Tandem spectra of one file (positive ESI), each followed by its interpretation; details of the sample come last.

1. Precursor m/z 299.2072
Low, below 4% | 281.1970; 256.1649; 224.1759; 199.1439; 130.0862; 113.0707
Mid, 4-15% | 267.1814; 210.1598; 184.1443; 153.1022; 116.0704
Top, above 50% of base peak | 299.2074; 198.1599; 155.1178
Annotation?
Ion C14H27N4O3+; neutral C14H26N4O3, RDBE 4; structure open. Eluted at 235 s.
Annotated peaks: 299.2074 precursor; 267.1814 C13H23N4O2+ (loss of CH4O); 256.1649 C12H22N3O3+ (loss of C2H5N); 210.1598 C11H20N3O+ (loss of C3H7NO2); 199.1439 C10H19N2O2+; 198.1599 C10H20N3O+; 184.1443 C9H18N3O+; 155.1178 C8H15N2O+; 153.1022 C8H13N2O+; 130.0862 C6H12NO2+; 116.0704 C5H10NO2+; 113.0707 C5H9N2O+

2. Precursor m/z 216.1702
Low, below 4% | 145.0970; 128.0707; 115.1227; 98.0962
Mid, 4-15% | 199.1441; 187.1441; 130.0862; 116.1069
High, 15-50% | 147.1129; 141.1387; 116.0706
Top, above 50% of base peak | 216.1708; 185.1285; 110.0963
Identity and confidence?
Ion C10H22N3O2+, likely [M+H]+ of C10H21N3O2; structure open. Likely class: Carboxylic acids and derivatives. Eluted at 239 s.
Annotated peaks: 216.1708 precursor; 199.1441 C10H19N2O2+ (loss of NH3); 187.1441 C9H19N2O2+ (loss of CH3N); 185.1285 C9H17N2O2+ (loss of CH5N); 147.1129 C6H15N2O2+ (loss of C4H7N); 141.1387 C8H17N2+ (loss of C2H5NO2); 130.0862 C6H12NO2+ (loss of C4H10N2); 116.1069 C6H14NO+; 116.0706 C5H10NO2+; 110.0963 C7H12N+

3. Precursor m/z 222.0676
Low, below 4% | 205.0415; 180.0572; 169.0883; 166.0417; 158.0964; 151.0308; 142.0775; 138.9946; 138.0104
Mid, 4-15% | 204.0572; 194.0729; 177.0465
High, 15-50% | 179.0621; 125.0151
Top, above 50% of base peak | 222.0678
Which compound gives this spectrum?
Composition C12H13ClNO+; not identified further. Eluted at 240 s.
Annotated peaks: 222.0678 precursor; 205.0415 C12H10ClO+ (loss of NH3); 204.0572 C12H11ClN+ (loss of H2O); 194.0729 C11H13ClN+ (loss of CO); 179.0621 C11H12Cl+ (loss of HNCO); 177.0465 C11H10Cl+ (loss of CH3NO); 166.0417 C9H9ClN+ (loss of C3H4O); 158.0964 C11H12N+ (loss of CHClO); 138.0104 C7H5ClN+ (loss of C5H8O); 125.0151 C7H6Cl+ (loss of C5H7NO)

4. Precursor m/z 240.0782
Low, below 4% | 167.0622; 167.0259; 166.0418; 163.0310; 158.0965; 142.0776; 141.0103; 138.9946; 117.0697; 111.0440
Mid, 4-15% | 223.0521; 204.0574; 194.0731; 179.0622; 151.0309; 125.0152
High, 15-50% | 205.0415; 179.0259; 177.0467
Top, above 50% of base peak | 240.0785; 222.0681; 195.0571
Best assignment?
Ion C12H15ClNO2+, likely [M+H]+ of C12H14ClNO2; structure open. Likely class: Benzene and substituted derivatives. Eluted at 245 s.
Candidates for C12H14ClNO2 [M+H]+, with the chance of each: Hydroxynorketamine, NC1(c2ccccc2Cl)CCCC(O)C1=O 50%; 2-amino-2-(2-chlorophenyl)-5-hydroxycyclohexan-1-one, NC1(c2ccccc2Cl)CCC(O)CC1=O 5%; none of these 45%
Annotated peaks: 240.0785 precursor; 223.0521 C12H12ClO2+ (loss of NH3); 222.0681 C12H13ClNO+ (loss of H2O); 205.0415 C12H10ClO+ (loss of H2O + NH3); 204.0574 C12H11ClN+ (loss of 2 H2O); 195.0571 C11H12ClO+ (loss of CH3NO); 194.0731 C11H13ClN+ (loss of CH2O2); 179.0622 C11H12Cl+ (loss of CH3NO2); 179.0259 C10H8ClO+ (loss of C2H7NO); 177.0467 C11H10Cl+ (loss of CH5NO2); 167.0259 C9H8ClO+ (loss of C3H7NO); 166.0418 C9H9ClN+ (loss of C3H6O2); 163.0310 C10H8Cl+ (loss of C2H7NO2); 151.0309 C9H8Cl+ (loss of C3H7NO2); 138.9946 C7H4ClO+; 125.0152 C7H6Cl+

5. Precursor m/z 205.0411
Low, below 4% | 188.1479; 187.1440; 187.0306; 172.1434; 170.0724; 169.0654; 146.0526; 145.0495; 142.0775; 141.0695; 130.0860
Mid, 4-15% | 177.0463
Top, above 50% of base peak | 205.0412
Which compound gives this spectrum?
Composition C12H10ClO+; not identified further. Eluted at 264 s.
Candidates for C12H9ClO [M+H]+, with the chance of each: Clc1ccccc1C=Cc1ccco1 (in silico) 6%; 2-[(E)-2-(4-chlorophenyl)ethenyl]furan, Clc1ccc(C=Cc2ccco2)cc1 5%; none of these 89%
Annotated peaks: 205.0412 precursor; 187.0306 C12H8Cl+ (loss of H2O); 177.0463 C11H10Cl+ (loss of CO); 170.0724 C12H10O+•; 169.0654 C12H9O+ (loss of HCl); 142.0775 C11H10+•; 141.0695 C11H9+ (loss of CHClO)

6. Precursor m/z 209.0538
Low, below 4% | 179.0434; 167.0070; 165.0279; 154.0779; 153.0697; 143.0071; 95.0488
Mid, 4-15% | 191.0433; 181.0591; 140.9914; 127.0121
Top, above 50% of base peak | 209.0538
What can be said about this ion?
The ion is best explained as C9H12ClF2O+. Eluted at 265 s.
Annotated peaks: 209.0538 precursor; 191.0433 C9H10ClF2+ (loss of H2O); 181.0591 C8H12ClF2+ (loss of CO); 179.0434 C8H10ClF2+ (loss of CH2O); 167.0070 C6H6ClF2O+ (loss of C3H6); 165.0279 C7H8ClF2+ (loss of C2H4O); 143.0071 C4H6ClF2O+ (loss of C5H6); 140.9914 C4H4ClF2O+ (loss of C5H8); 127.0121 C4H6ClF2+ (loss of C5H6O); 95.0488 C6H7O+

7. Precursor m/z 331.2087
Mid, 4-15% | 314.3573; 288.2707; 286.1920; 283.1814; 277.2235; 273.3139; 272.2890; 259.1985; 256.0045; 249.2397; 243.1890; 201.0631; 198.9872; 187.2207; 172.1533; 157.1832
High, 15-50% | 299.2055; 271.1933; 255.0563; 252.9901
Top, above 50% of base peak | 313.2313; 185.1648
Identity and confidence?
Unknown. Eluted at 300 s.

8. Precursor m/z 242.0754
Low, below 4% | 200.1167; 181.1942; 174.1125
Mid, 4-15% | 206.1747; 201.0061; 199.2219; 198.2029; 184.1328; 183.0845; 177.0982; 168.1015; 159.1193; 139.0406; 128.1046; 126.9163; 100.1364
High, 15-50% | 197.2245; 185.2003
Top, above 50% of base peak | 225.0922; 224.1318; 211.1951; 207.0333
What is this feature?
Not annotated. Eluted at 307 s.

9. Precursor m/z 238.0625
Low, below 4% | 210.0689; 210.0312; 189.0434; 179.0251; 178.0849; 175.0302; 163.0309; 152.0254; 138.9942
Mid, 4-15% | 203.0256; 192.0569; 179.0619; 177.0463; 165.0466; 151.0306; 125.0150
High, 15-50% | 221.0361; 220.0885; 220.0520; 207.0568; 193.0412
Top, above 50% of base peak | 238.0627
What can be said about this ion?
Composition C12H13ClNO2+; not identified further. Eluted at 311 s.
Annotated peaks: 238.0627 precursor; 221.0361 C12H10ClO2+ (loss of NH3); 220.0520 C12H11ClNO+ (loss of H2O); 203.0256 C12H8ClO+ (loss of H2O + NH3); 193.0412 C11H10ClO+ (loss of CH3NO); 192.0569 C11H11ClN+ (loss of CH2O2); 179.0619 C11H12Cl+ (loss of CHNO2); 177.0463 C11H10Cl+ (loss of CH3NO2); 175.0302 C11H8Cl+ (loss of CH5NO2); 165.0466 C10H10Cl+ (loss of C2H3NO2); 163.0309 C10H8Cl+ (loss of C2H5NO2); 152.0254 C8H7ClN+ (loss of C4H6O2); 151.0306 C9H8Cl+ (loss of C3H5NO2); 138.9942 C7H4ClO+ (loss of C5H9NO); 125.0150 C7H6Cl+

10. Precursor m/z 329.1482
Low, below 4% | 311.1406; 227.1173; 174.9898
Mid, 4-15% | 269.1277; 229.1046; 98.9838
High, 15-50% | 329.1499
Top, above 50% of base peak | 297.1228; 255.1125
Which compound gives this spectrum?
Ion C18H21N2O4+, likely [M+H]+ of C18H20N2O4; structure open. Eluted at 328 s.
Candidates for C18H20N2O4 [M+H]+, with the chance of each: C=CC1=C(C)C(=O)NC1=Cc1[nH]c(C=O)c(CCC(=O)OC)c1C 4%; CCC1=C2CCc3c([nH]c(C=O)c3CCC(=O)OC)C=C2NC1=O 4%; C=CC1=C(C)C(=Cc2[nH]c(C=O)c(CCC(=O)OC)c2C)NC1=O 4%; none of these 88%
Annotated peaks: 329.1499 precursor; 297.1228 C17H17N2O3+ (loss of CH4O); 269.1277 C16H17N2O2+ (loss of C2H4O2); 255.1125 C15H15N2O2+ (loss of C3H6O2)

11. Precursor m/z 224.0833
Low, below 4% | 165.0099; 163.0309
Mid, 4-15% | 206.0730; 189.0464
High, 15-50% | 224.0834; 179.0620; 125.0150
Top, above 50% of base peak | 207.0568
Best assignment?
Composition C12H15ClNO+; not identified further. Likely class: Benzene and substituted derivatives. Eluted at 335 s.
Annotated peaks: 224.0834 precursor; 207.0568 C12H12ClO+ (loss of NH3); 206.0730 C12H13ClN+ (loss of H2O); 189.0464 C12H10Cl+ (loss of H2O + NH3); 179.0620 C11H12Cl+ (loss of CH3NO); 125.0150 C7H6Cl+ (loss of C5H9NO)

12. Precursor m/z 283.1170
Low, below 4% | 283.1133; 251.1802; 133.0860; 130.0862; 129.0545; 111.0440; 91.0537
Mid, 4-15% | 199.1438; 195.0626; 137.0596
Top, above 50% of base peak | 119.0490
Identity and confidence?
Ion C14H19O6+, likely [M+H]+ of C14H18O6; structure open. Likely class: Benzene and substituted derivatives. Eluted at 364 s.
Annotated peaks: 137.0596 C8H9O2+; 119.0490 C8H7O+

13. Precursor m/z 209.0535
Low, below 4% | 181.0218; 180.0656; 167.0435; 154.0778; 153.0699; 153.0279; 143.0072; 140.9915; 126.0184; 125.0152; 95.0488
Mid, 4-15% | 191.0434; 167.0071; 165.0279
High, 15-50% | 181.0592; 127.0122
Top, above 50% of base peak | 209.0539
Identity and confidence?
The ion is best explained as C9H12ClF2O+. Eluted at 395 s.
Annotated peaks: 209.0539 precursor; 191.0434 C9H10ClF2+ (loss of H2O); 181.0592 C8H12ClF2+ (loss of CO); 167.0071 C6H6ClF2O+ (loss of C3H6); 165.0279 C7H8ClF2+ (loss of C2H4O); 143.0072 C4H6ClF2O+ (loss of C5H6); 140.9915 C4H4ClF2O+ (loss of C5H8); 127.0122 C4H6ClF2+ (loss of C5H6O)

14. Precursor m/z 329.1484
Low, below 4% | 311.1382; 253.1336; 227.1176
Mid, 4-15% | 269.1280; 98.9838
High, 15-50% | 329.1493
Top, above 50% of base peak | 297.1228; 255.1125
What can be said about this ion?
Ion C18H21N2O4+, likely [M+H]+ of C18H20N2O4; structure open. Eluted at 398 s.
Candidates for C18H20N2O4 [M+H]+, with the chance of each: C=CC1=C(C)C(=O)NC1=Cc1[nH]c(C=O)c(CCC(=O)OC)c1C 4%; CCC1=C2CCc3c([nH]c(C=O)c3CCC(=O)OC)C=C2NC1=O 4%; C=CC1=C(C)C(=Cc2[nH]c(C=O)c(CCC(=O)OC)c2C)NC1=O 4%; none of these 88%
Annotated peaks: 329.1493 precursor; 297.1228 C17H17N2O3+ (loss of CH4O); 269.1280 C16H17N2O2+ (loss of C2H4O2); 255.1125 C15H15N2O2+ (loss of C3H6O2)

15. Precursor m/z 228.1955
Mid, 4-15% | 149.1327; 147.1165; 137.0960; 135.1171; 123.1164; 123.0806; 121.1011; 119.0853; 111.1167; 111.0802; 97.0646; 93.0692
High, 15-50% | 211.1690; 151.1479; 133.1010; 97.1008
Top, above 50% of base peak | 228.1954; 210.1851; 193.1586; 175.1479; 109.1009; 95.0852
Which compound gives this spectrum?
Composition C13H26NO2+; not identified further. Likely class: Fatty Acyls. Eluted at 415 s.
Annotated peaks: 228.1954 precursor; 211.1690 C13H23O2+ (loss of NH3); 210.1851 C13H24NO+ (loss of H2O); 193.1586 C13H21O+ (loss of H2O + NH3); 175.1479 C13H19+ (loss of 2 H2O + NH3); 151.1479 C11H19+ (loss of C2H7NO2); 149.1327 C11H17+ (loss of C2H9NO2); 147.1165 C11H15+ (loss of C2H11NO2); 135.1171 C10H15+ (loss of C3H11NO2); 133.1010 C10H13+ (loss of C3H13NO2); 123.1164 C9H15+; 123.0806 C8H11O+; 121.1011 C9H13+; 119.0853 C9H11+; 111.1167 C8H15+; 111.0802 C7H11O+; 109.1009 C8H13+; 97.1008 C7H13+; 97.0646 C6H9O+; 95.0852 C7H11+; 93.0692 C7H9+

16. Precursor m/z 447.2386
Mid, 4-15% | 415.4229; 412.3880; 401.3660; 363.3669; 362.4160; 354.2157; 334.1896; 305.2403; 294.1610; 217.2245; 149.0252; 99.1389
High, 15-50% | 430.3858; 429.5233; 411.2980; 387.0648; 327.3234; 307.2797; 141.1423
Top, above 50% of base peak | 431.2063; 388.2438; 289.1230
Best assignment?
Unknown. Eluted at 438 s.

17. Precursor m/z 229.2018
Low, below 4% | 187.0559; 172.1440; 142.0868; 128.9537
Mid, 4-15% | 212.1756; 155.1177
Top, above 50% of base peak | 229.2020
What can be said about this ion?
Ion C11H25N4O+, likely [M+H]+ of C11H24N4O; structure open. Eluted at 487 s.
Candidates for C11H24N4O [M+H]+, with the chance of each: NCCCNCCCCN1CCCNC1=O (in silico) 15%; N-(3-aminopropyl)-N'-(3-isocyanatopropyl)butane-1,4-diamine, NCCCNCCCCNCCCN=C=O 3%; none of these 82%
Annotated peaks: 229.2020 precursor; 212.1756 C11H22N3O+ (loss of NH3); 172.1440 C8H18N3O+ (loss of C3H7N); 155.1177 C8H15N2O+ (loss of C3H10N2)

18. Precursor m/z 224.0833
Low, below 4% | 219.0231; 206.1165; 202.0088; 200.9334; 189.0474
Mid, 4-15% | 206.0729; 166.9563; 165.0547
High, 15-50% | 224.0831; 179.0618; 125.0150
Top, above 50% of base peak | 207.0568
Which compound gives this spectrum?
Composition C12H15ClNO+; not identified further. Likely class: Benzene and substituted derivatives. Eluted at 495 s.
Annotated peaks: 224.0831 precursor; 207.0568 C12H12ClO+ (loss of NH3); 206.0729 C12H13ClN+ (loss of H2O); 179.0618 C11H12Cl+ (loss of CH3NO); 125.0150 C7H6Cl+ (loss of C5H9NO)

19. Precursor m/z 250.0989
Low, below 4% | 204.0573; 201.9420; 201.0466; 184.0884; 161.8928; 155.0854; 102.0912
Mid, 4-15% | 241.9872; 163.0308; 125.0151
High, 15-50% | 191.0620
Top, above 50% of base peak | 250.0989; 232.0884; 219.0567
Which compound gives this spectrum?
Ion C14H17ClNO+, likely [M+H]+ of C14H16ClNO; structure open. Likely class: Benzene and substituted derivatives. Eluted at 501 s.
Annotated peaks: 250.0989 precursor; 232.0884 C14H15ClN+ (loss of H2O); 219.0567 C13H12ClO+ (loss of CH5N); 191.0620 C12H12Cl+ (loss of C2H5NO); 163.0308 C10H8Cl+ (loss of C4H9NO); 125.0151 C7H6Cl+

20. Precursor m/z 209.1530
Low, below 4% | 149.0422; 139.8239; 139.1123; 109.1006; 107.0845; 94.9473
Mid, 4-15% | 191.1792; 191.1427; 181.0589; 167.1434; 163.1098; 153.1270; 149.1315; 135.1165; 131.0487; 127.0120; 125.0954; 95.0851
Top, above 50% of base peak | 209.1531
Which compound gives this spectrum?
Composition C13H21O2+; not identified further. Eluted at 616 s.
Annotated peaks: 209.1531 precursor; 191.1427 C13H19O+ (loss of H2O); 167.1434 C11H19O+ (loss of C2H2O); 153.1270 C10H17O+ (loss of C3H4O); 149.1315 C11H17+ (loss of C2H4O2); 139.1123 C9H15O+ (loss of C4H6O); 135.1165 C10H15+ (loss of C3H6O2); 125.0954 C8H13O+ (loss of C5H8O); 109.1006 C8H13+; 107.0845 C8H11+; 95.0851 C7H11+

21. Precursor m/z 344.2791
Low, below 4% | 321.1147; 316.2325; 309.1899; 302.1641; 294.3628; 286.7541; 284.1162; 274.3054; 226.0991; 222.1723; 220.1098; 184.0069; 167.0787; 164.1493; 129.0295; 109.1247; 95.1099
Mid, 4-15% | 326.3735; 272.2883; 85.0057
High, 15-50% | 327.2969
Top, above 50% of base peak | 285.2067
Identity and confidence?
Composition C19H38NO4+; not identified further. Eluted at 630 s.
Annotated peaks: 285.2067 C16H29O4+ (loss of C3H9N)

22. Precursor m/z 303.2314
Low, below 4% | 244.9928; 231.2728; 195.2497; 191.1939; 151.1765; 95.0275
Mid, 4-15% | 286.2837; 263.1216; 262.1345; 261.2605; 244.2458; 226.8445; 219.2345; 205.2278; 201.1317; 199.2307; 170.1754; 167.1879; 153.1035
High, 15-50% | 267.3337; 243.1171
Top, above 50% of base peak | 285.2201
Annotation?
Composition C20H31O2+; not identified further. Eluted at 634 s.
Candidates for C20H30O2 [M+H]+, with the chance of each: Metogest, CC1(C)CC2C3CCC4=CC(=O)CCC4C3CCC2(C)C1O 7%; Oxendolone, CCC1CC2C3CCC4=CC(=O)CCC4C3CCC2(C)C1O 5%; Norethandrolone, CCC1(O)CCC2C3CCC4=CC(=O)CCC4C3CCC21C 5%; none of these 83%
Annotated peaks: 285.2201 C20H29O+ (loss of H2O)

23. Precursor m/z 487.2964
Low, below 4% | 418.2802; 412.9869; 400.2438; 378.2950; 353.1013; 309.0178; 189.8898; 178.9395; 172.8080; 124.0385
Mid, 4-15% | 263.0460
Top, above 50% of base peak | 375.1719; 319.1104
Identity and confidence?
Ion C29H44O4P+, likely [M+H]+ of C29H43O4P; structure open. Likely class: Organic phosphoric acids and derivatives. Eluted at 706 s.
Candidates for C29H43O4P [M+H]+, with the chance of each: CC(C)(C)c1cc2c(c(C(C)(C)C)c1)OP(=O)(O)Oc1c(cc(C(C)(C)C)cc1C(C)(C)C)C2 32%; CC(C)(C)c1ccc2c(C(C)(C)C)c1Cc1c(C(C)(C)C)ccc(c1C(C)(C)C)OP(=O)(O)O2 4%; COP1(=O)Oc2c(cc(C(C)(C)C)cc2C(C)(C)C)-c2cc(C(C)(C)C)cc(C(C)(C)C)c2O1 4%; CC(C)(C)c1cc2c(c(C(C)(C)C)c1)Cc1c(cc(C(C)(C)C)cc1C(C)(C)C)OP(=O)(O)O2 4%; none of these 56%
Annotated peaks: 375.1719 C21H28O4P+; 319.1104 C17H20O4P+; 263.0460 C13H12O4P+

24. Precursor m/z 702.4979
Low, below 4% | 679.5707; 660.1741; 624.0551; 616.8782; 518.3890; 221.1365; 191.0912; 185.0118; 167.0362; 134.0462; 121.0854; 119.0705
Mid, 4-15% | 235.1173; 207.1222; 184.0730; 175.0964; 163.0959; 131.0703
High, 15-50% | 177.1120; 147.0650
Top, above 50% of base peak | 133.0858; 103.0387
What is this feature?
Ion C34H72NO13+, likely [M+NH4]+ of C34H68O13; structure open. Likely class: Carboxylic acids and derivatives. Eluted at 719 s.
Candidates for C34H68O13 [M+NH4]+, with the chance of each: CCCCCCCCOCCOCCOCCOCCOCCOCCOCCOCCOCCOCCOCC(=O)OC(C)(C)C 19%; CCCCCCCCCCCCOCCOCCOCCOCCOCCOCCOCCOCCOCCOCCOCC(=O)O 10%; CCCCCCCCCCCCOC(=O)COCCOCCOCCOCCOCCOCCOCCOCCOCCOCCO (in silico) 3%; none of these 68%
Annotated peaks: 235.1173 C10H19O6+; 207.1222 C9H19O5+; 184.0730 C9H12O4+•; 177.1120 C8H17O4+; 175.0964 C8H15O4+; 163.0959 C7H15O4+; 147.0650 C6H11O4+; 133.0858 C6H13O3+; 131.0703 C6H11O3+; 103.0387 C4H7O3+

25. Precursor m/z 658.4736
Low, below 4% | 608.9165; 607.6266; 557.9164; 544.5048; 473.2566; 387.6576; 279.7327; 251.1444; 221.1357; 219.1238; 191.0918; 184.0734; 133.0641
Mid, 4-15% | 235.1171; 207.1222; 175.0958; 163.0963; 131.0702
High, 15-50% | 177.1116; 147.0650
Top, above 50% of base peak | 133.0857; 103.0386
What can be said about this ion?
Ion C32H68NO12+, likely [M+NH4]+ of C32H64O12; structure open. Likely class: Carboxylic acids and derivatives. Eluted at 720 s.
Candidates for C32H64O12 [M+NH4]+, with the chance of each: CCCCCCCCCCCCOCCOCCOCCOCCOCCOCCOCCOCCOCCOCC(=O)O 16%; CCCCCCCCOCCOCCOCCOCCOCCOCCOCCOCCOCCOCC(=O)OC(C)(C)C 13%; CCCCCCCCCCCCOC(=O)COCCOCCOCCOCCOCCOCCOCCOCCOCCO (in silico) 4%; none of these 67%
Annotated peaks: 235.1171 C10H19O6+; 207.1222 C9H19O5+; 177.1116 C8H17O4+; 175.0958 C8H15O4+; 163.0963 C7H15O4+; 147.0650 C6H11O4+; 133.0857 C6H13O3+; 131.0702 C6H11O3+; 103.0386 C4H7O3+

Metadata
Organism: Papio anubis
MS platform: LTQ Orbitrap Velos (Thermo Scientific)
Preparation in this study: Lipid extraction from fetal left ventricle tissue; nanoACQUITY UPLC HSS T3 reverse-phase column, positive ESI, LTQ Orbitrap Velos, m/z 200-2000.
Sample: material: fetal cardiac tissue
Dataset: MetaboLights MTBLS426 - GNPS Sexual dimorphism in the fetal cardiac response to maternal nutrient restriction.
Keywords: Papio anubis
MassIVE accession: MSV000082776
